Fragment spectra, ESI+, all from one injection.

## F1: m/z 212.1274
DOMINANT, 50-100% | 166.1228 [C10H16NO+ loss of CH2O2] 212.1278 [C11H18NO3+ precursor]
MINOR, 5-20% | 131.0014 146.9738 148.1121 [C10H14N+ loss of CH2O2 + H2O] 149.0122 169.9899 194.1176 [C11H16NO2+ loss of H2O]
TRACE, 0-5% | 68.0497 70.0652 112.0391 112.9909 121.1013 129.9350 147.9449 147.9760 164.9847 166.0861 167.0227 170.9929 176.1069 194.0807
Annotation?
Ion formula C11H18NO3+; adduct and structure open. Likely class: Carboxylic acids and derivatives. (p = 0.99). Elutes at 2.5 min.

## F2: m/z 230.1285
DOMINANT, 50-100% | 95.0603 [C5H7N2+] 112.0869 [C5H10N3+] 230.1269 [C13H16N3O+ precursor]
MAJOR, 20-50% | 184.1332
MINOR, 5-20% | 86.0964 [C5H12N+] 91.0542 [C7H7+] 116.0706 166.1228 212.1178 [C13H14N3+ loss of H2O]
TRACE, 0-5% | 70.0652 [C4H8N+] 154.9812 164.9845 188.0008 194.1171 199.0078 209.0597
Identity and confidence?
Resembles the [M+H]+ spectrum of FA 9:4 amide of histamine (m/z 244.1444); the precursor differs by -CH2. 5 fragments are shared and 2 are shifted. Likely C13H15N3O, observed as [M+H]+. Treat the relationship as a lead only. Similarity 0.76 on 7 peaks. Elutes at 2.7 min.

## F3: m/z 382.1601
DOMINANT, 50-100% | 86.0964 [C5H12N+] 120.0809 [C8H10N+] 166.0863 [C9H12NO2+] 171.0765 [C7H11N2O3+] 189.0868 [C7H13N2O4+] 217.0819 [C8H13N2O5+]
MAJOR, 20-50% | 72.0807 [C4H10N+] 74.0601 [C3H8NO+] 129.0659 [C5H9N2O2+] 145.0973 [C6H13N2O2+]
MINOR, 5-20% | 60.0447 [C2H6NO+] 70.0652 [C4H8N+] 84.0443 [C4H6NO+] 84.0809 [C5H10N+] 88.0393 [C3H6NO2+] 110.0712 [C5H8N3+] 116.0707 [C5H10NO2+] 126.0552 [C6H8NO2+] 127.0504 [C5H7N2O2+] 128.0707 [C6H10NO2+] 129.1021 [C6H13N2O+] 136.0758 [C8H10NO+] 144.0654 [C6H10NO3+] 145.0602 [C5H9N2O3+] 154.0497 [C7H8NO3+] 171.1493 [C9H19N2O+] 173.0560 [C6H9N2O4+] 173.1286 [C8H17N2O2+] 182.0811 [C9H12NO3+] 235.1065 246.0757 [C13H12NO4+] 263.1038 269.1126 [C12H17N2O5+] 281.1136 [C13H17N2O5+]
TRACE, 0-5% | 56.0498 [C3H6N+] 172.1529
What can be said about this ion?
Likely formula C17H23N3O7 ([M+H]+, ion C17H24N3O7+). (p = 0.94). Elutes at 2.8 min.
Structure candidates for C17H23N3O7 [M+H]+, most likely first: Asp-Thr-Phe, CC(O)C(NC(=O)C(N)CC(=O)O)C(=O)NC(Cc1ccccc1)C(=O)O (0.09); Ser-Glu-Phe, NC(CO)C(=O)NC(CCC(=O)O)C(=O)NC(Cc1ccccc1)C(=O)O (0.07); Glu-Ser-Phe, NC(CCC(=O)O)C(=O)NC(CO)C(=O)NC(Cc1ccccc1)C(=O)O (0.04); none of these (0.80)

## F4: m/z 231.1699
DOMINANT, 50-100% | 72.0808 [C4H10N+] 86.0964 [C5H12N+]
MINOR, 5-20% | 132.1019 [C6H14NO2+ loss of C5H9NO] 184.1332
TRACE, 0-5% | 55.0546 [C4H7+] 87.0997 116.0705 [C5H10NO2+] 117.0741 118.0862 166.1228 185.1371 185.1646 [C10H21N2O+ loss of CH2O2] 231.1698 [C11H23N2O3+ precursor]
What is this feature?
ValylIsoleucine, C11H22N2O3, [M+H]+, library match (level 2). SMILES CCC(C)C(NC(=O)C(N)C(C)C)C(=O)O Stereochemistry is not determined. Belongs to Organic acids and derivatives > Carboxylic acids and derivatives. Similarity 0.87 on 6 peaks. Elutes at 2.6 min.

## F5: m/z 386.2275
DOMINANT, 50-100% | 386.2283 [C18H32N3O6+ precursor]
MAJOR, 20-50% | 340.2227 [C17H30N3O4+ loss of CH2O2]
MINOR, 5-20% | 110.0713 [C5H8N3+] 156.0768 [C6H10N3O2+] 342.2387 [C17H32N3O4+ loss of CO2]
TRACE, 0-5% | 70.0652 72.0809 83.0604 [C4H7N2+] 84.0808 86.0965 95.0603 [C5H7N2+] 112.0870 [C5H10N3+] 113.0711 116.0705 128.0703 129.1022 136.0755 322.2135 325.2119 341.2079
What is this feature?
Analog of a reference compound (CCCCCC(C)NC(Cc1cnc[nH]1)C(=O)O); mass difference +132.0423, +C5H8O4. 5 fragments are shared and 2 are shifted. So [M+H]+ of C18H31N3O6. The link is tentative. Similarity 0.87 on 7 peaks. Elutes at 2.7 min.

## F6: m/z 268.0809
DOMINANT, 50-100% | 164.0706 [C9H10NO2+] 268.0814 [C12H14NO6+ precursor]
MAJOR, 20-50% | 112.0870 120.0808 [C8H10N+]
MINOR, 5-20% | 83.0492 [C5H7O+] 124.0394 [C6H6NO2+] 138.0550 [C7H8NO2+] 178.0863 [C10H12NO2+ loss of C2H2O4] 192.0656 [C10H10NO3+ loss of C2H4O3] 206.0811 [C11H12NO3+ loss of CH2O3] 222.0761 [C11H12NO4+ loss of CH2O2] 224.0915 [C11H14NO4+ loss of CO2] 250.0707 [C12H12NO5+ loss of H2O]
TRACE, 0-5% | 55.0546 [C4H7+] 57.0338 [C3H5O+] 71.0494 [C4H7O+] 82.0651 [C5H8N+] 86.0964 94.0652 [C6H8N+] 95.0603 99.0440 [C5H7O2+] 121.0840 127.0393 [C6H7O3+] 128.1072 134.0964 [C9H12N+] 136.0620 150.0911 [C9H12NO+] 154.0501 [C7H8NO3+] 162.0551 [C9H8NO2+] 162.0913 [C10H12NO+] 176.0710 [C10H10NO2+ loss of C2H4O4] 180.0656 [C9H10NO3+ loss of C3H4O3] 194.0808 [C10H12NO3+ loss of C2H2O3] 204.0654 [C11H10NO3+ loss of CH2O2 + H2O] 232.0595 [C12H10NO4+ loss of 2 H2O] 249.1710
Which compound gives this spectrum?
Ion formula C12H14NO6+; adduct and structure open. (p = 0.91). Elutes at 2.6 min.

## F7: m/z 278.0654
DOMINANT, 50-100% | 278.0658 [C13H12NO6+ precursor]
MAJOR, 20-50% | 232.0604 [C12H10NO4+ loss of CH2O2] 250.0712 [C12H12NO5+ loss of CO]
MINOR, 5-20% | 120.0807 190.0498 [C10H8NO3+ loss of C3H4O3] 200.0339 [C11H6NO3+ loss of C2H6O3] 204.0654 [C11H10NO3+ loss of C2H2O3] 206.0811 [C11H12NO3+ loss of C2O3] 218.0449 [C11H8NO4+ loss of C2H4O2] 222.0762 [C11H12NO4+ loss of C2O2] 260.0554 [C13H10NO5+ loss of H2O]
TRACE, 0-5% | 70.0651 81.0336 [C5H5O+] 83.0604 84.0443 [C4H6NO+] 84.0808 86.0964 121.0844 128.0705 129.1021 134.0598 162.0187 162.0547 [C9H8NO2+] 166.0865 174.0547 [C10H8NO2+] 175.1528 176.0708 [C10H10NO2+] 178.0866 186.0546 194.0813 [C10H12NO3+ loss of C3O3] 203.0229 214.0505 216.0655 [C12H10NO3+ loss of CH2O3] 234.0764 [C12H12NO4+ loss of CO2] 235.1694 250.0458
Annotation?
Ion formula C13H12NO6+; adduct and structure open. (p = 1.00). Elutes at 2.6 min.

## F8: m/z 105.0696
DOMINANT, 50-100% | 105.0698 [C8H9+ precursor]
MINOR, 5-20% | 79.0542 [C6H7+ loss of C2H2] 95.0491 103.0542
TRACE, 0-5% | 53.0390 [C4H5+ loss of C4H4] 77.0384
Identity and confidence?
Ion formula C8H9+; adduct and structure open. (p = 1.00). Elutes at 2.5 min.

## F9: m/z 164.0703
DOMINANT, 50-100% | 136.0757 [C8H10NO+ loss of CO]
MAJOR, 20-50% | 100.0243 164.0705 [C9H10NO2+ precursor]
MINOR, 5-20% | 82.0138 105.0336 [C7H5O+ loss of C2H5NO] 118.0349 121.9579
TRACE, 0-5% | 91.0543 97.0077 106.0369 115.0868 123.0402 123.9548 126.0439 139.9822 140.0706 141.0511 145.0076 149.0121 151.0186
Annotation?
Ion formula C9H10NO2+; adduct and structure open. This ion alone may not settle the call. (p = 0.92). Elutes at 2.6 min.

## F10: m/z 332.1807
DOMINANT, 50-100% | 72.0808 [C4H10N+] 86.0964 [C5H12N+] 173.0921 [C7H13N2O3+] 187.1076 [C8H15N2O3+] 269.0805
MAJOR, 20-50% | 132.1019 [C6H14NO2+] 155.0816 [C7H11N2O2+] 215.1031 [C9H15N2O4+] 233.1135 [C9H17N2O5+ loss of C5H9NO] 286.1070
MINOR, 5-20% | 55.0547 [C4H7+] 70.0653 [C4H8N+] 84.0809 [C5H10N+] 102.0549 [C4H8NO2+] 118.0863 [C5H12NO2+] 129.1023 [C6H13N2O+] 136.0621 169.0971 [C8H13N2O2+] 183.0766 [C8H11N2O3+] 201.0868 [C8H13N2O4+] 203.1395 [C9H19N2O3+] 223.0746 240.1016 243.1336 [C11H19N2O4+ loss of C3H7NO2] 251.0707 308.9001
TRACE, 0-5% | 84.0447 110.0603 110.0714 116.0706 128.0706 143.1177 157.1343 197.1287 198.0765 225.0914
Which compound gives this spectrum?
Likely formula C14H25N3O6 ([M+H]+, ion C14H26N3O6+). (p = 0.96). Elutes at 2.6 min.

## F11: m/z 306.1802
DOMINANT, 50-100% | 306.1809 [C16H24N3O3+ precursor]
MAJOR, 20-50% | 261.1597 [C15H21N2O2+ loss of CH3NO]
MINOR, 5-20% | 245.1649 [C15H21N2O+ loss of CH3NO2] 260.1753 [C15H22N3O+ loss of CH2O2]
TRACE, 0-5% | 70.0653 72.0810 84.0810 [C5H10N+] 86.0966 [C5H12N+] 110.0712 116.0705 129.1021 156.0770 160.0998 202.0880 205.1335 217.1330 [C13H17N2O+ loss of C3H7NO2] 219.1118 288.1707 289.1241 289.1540 [C16H21N2O3+ loss of NH3]
What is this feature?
Ion formula C16H24N3O3+; adduct and structure open. (p = 0.98). Elutes at 2.7 min.

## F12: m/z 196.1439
DOMINANT, 50-100% | 95.0602 [C5H7N2+] 112.0868 [C5H10N3+ loss of C5H8O] 196.1441 [C10H18N3O+ precursor]
MAJOR, 20-50% | 178.1337 [C10H16N3+ loss of H2O]
MINOR, 5-20% | 113.9636
TRACE, 0-5% | 57.0701 85.0647 89.0596 131.9741
What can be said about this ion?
Likely formula C10H17N3O ([M+H]+, ion C10H18N3O+). Likely class: Fatty Acyls. (p = 0.99). Elutes at 2.5 min.

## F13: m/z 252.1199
DOMINANT, 50-100% | 252.1210 [C11H19NNaO4+ precursor]
MAJOR, 20-50% | 86.0964 [C5H12N+] 104.1071 [C5H14NO+]
MINOR, 5-20% | 84.0809 [C5H10N+] 129.1022 130.0861 [C6H12NO2+] 136.0619 193.0871
TRACE, 0-5% | 56.9864 60.0810 [C3H10N+] 69.0700 [C5H9+] 70.0653 [C4H8N+] 72.0808 [C4H10N+] 105.0699 [C8H9+] 110.0718 120.0811 [C8H10N+] 122.0603 [C7H8NO+] 129.0660 132.0673 132.1025 [C6H14NO2+] 135.8567 138.0528 [C5H9NNaO2+] 146.0599 [C9H8NO+] 147.1135 157.9560 167.1079 175.1190 180.1030 186.2110 206.1179 234.1496
What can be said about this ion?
Likely formula C11H19NO4 ([M+Na]+, ion C11H19NNaO4+). Likely class: Carboxylic acids and derivatives. This ion alone may not settle the call. (p = 0.91). Elutes at 2.5 min.

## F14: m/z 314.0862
DOMINANT, 50-100% | 278.0658 [C13H12NO6+ loss of 2 H2O]
MAJOR, 20-50% | 232.0603 [C12H10NO4+ loss of CH6O4] 250.0709 [C12H12NO5+ loss of CH2O2 + H2O]
MINOR, 5-20% | 116.0725 171.1493 206.0812 [C11H12NO3+] 234.0760 [C12H12NO4+ loss of CH4O4] 260.0553 [C13H10NO5+ loss of 3 H2O]
TRACE, 0-5% | 70.0668 72.0780 72.0824 81.0352 84.0824 86.0981 98.0617 127.0408 190.0496 192.0650 199.1460 200.0363 204.0663 216.0654 218.0449 222.0759 [C11H12NO4+ loss of C2H4O4] 224.0912 236.0552 252.0875 268.0819 296.0760 [C13H14NO7+ loss of H2O]
Best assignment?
Likely formula C13H15NO8 ([M+H]+, ion C13H16NO8+). (p = 0.92). Elutes at 2.6 min.

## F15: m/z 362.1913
DOMINANT, 50-100% | 203.1024 [C8H15N2O4+]
MAJOR, 20-50% | 168.0657 [C8H10NO3+] 231.0974 [C9H15N2O5+]
MINOR, 5-20% | 70.0652 [C4H8N+] 74.0601 [C3H8NO+] 84.0444 [C4H6NO+] 84.0810 [C5H10N+] 86.0964 [C5H12N+] 101.0710 [C4H9N2O+] 102.0547 [C4H8NO2+] 132.1018 [C6H14NO2+] 140.0705 [C7H10NO2+] 159.0767 [C6H11N2O3+] 185.0919 [C8H13N2O3+] 197.1286 [C10H17N2O2+] 243.1340 [C11H19N2O4+]
TRACE, 0-5% | 56.0499 72.0809 102.0487 110.0708 116.0707 120.0811 129.1026 [C6H13N2O+] 130.0862 136.0755 141.0660 143.1180 158.0812 [C7H12NO3+] 167.0817 170.0448 175.1197 186.0760 187.0722 213.0870 240.1334 283.1280
Annotation?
Likely formula C15H27N3O7 ([M+H]+, ion C15H28N3O7+). (p = 0.98). Elutes at 2.7 min.
Structure candidates for C15H27N3O7 [M+H]+, most likely first: Thr-Glu-Leu, CC(C)CC(NC(=O)C(CCC(=O)O)NC(=O)C(N)C(C)O)C(=O)O (0.07); Thr-Glu-Ile, CCC(C)C(NC(=O)C(CCC(=O)O)NC(=O)C(N)C(C)O)C(=O)O (0.04); none of these (0.89)

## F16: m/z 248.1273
DOMINANT, 50-100% | 230.1175 [C14H16NO2+ loss of H2O]
MAJOR, 20-50% | 184.1120 [C13H14N+ loss of CH2O2 + H2O] 248.1287 [C14H18NO3+ precursor]
MINOR, 5-20% | 86.0964 [C5H12N+] 188.1069 [C12H14NO+ loss of C2H4O2]
TRACE, 0-5% | 56.0499 70.0653 88.0392 104.0527 116.0706 [C5H10NO2+] 132.1021 141.1024 161.0598 166.0865 170.0963 186.1276 [C13H16N+ loss of CH2O3] 201.1231 212.1064
What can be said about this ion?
Likely formula C14H17NO3 ([M+H]+, ion C14H18NO3+). (p = 0.89). Elutes at 2.5 min.

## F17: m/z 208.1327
DOMINANT, 50-100% | 208.1332 [C12H18NO2+ precursor]
MAJOR, 20-50% | 131.0492 [C9H7O+ loss of C3H11NO]
MINOR, 5-20% | 60.0811 [C3H10N+] 84.9597 107.0491 [C7H7O+] 135.0232 149.0598 [C9H9O2+ loss of C3H9N]
TRACE, 0-5% | 58.0655 [C3H8N+] 102.9703 103.0542 [C8H7+] 123.0237 125.9861 143.9968 153.0339 161.0391 162.0549 173.0389
Annotation?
Ion formula C12H18NO2+; adduct and structure open. (p = 1.00). Elutes at 2.5 min.

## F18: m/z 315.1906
DOMINANT, 50-100% | 269.1858 [C14H25N2O3+ loss of CH2O2] 315.1917 [C15H27N2O5+ precursor]
MAJOR, 20-50% | 116.0707 [C5H10NO2+] 196.1334 [C11H18NO2+] 213.1600 [C11H21N2O2+] 259.1649 [C12H23N2O4+ loss of C3H4O] 278.0656
MINOR, 5-20% | 56.0499 [C3H6N+] 70.0653 [C4H8N+] 72.0809 [C4H10N+] 84.0806 [C5H10N+] 86.0965 [C5H12N+] 96.0807 [C6H10N+] 104.0528 106.0488 129.1022 [C6H13N2O+] 136.0759 [C8H10NO+] 137.0789 167.1543 [C10H19N2+] 169.1700 [C10H21N2+] 171.1492 [C9H19N2O+] 214.1443 [C11H20NO3+] 232.0605 250.0711 268.1707 270.1812 279.0697 297.1813 [C15H25N2O4+ loss of H2O]
TRACE, 0-5% | 110.0712 120.0808 128.0702 152.1433 233.0644 251.1759 260.0510 269.1567
Annotation?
Likely formula C15H26N2O5 ([M+H]+, ion C15H27N2O5+). Likely class: Carboxylic acids and derivatives. (p = 0.81). Elutes at 2.6 min.

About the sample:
Sample origin: Hyaena hyaena
MS platform: Q Exactive
Preparation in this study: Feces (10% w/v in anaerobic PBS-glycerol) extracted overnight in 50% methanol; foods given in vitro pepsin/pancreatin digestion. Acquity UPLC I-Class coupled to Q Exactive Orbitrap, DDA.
Method: LC-MS/MS, Q Exactive, DDA
Extract: 50% methanol
Material: feces
Title: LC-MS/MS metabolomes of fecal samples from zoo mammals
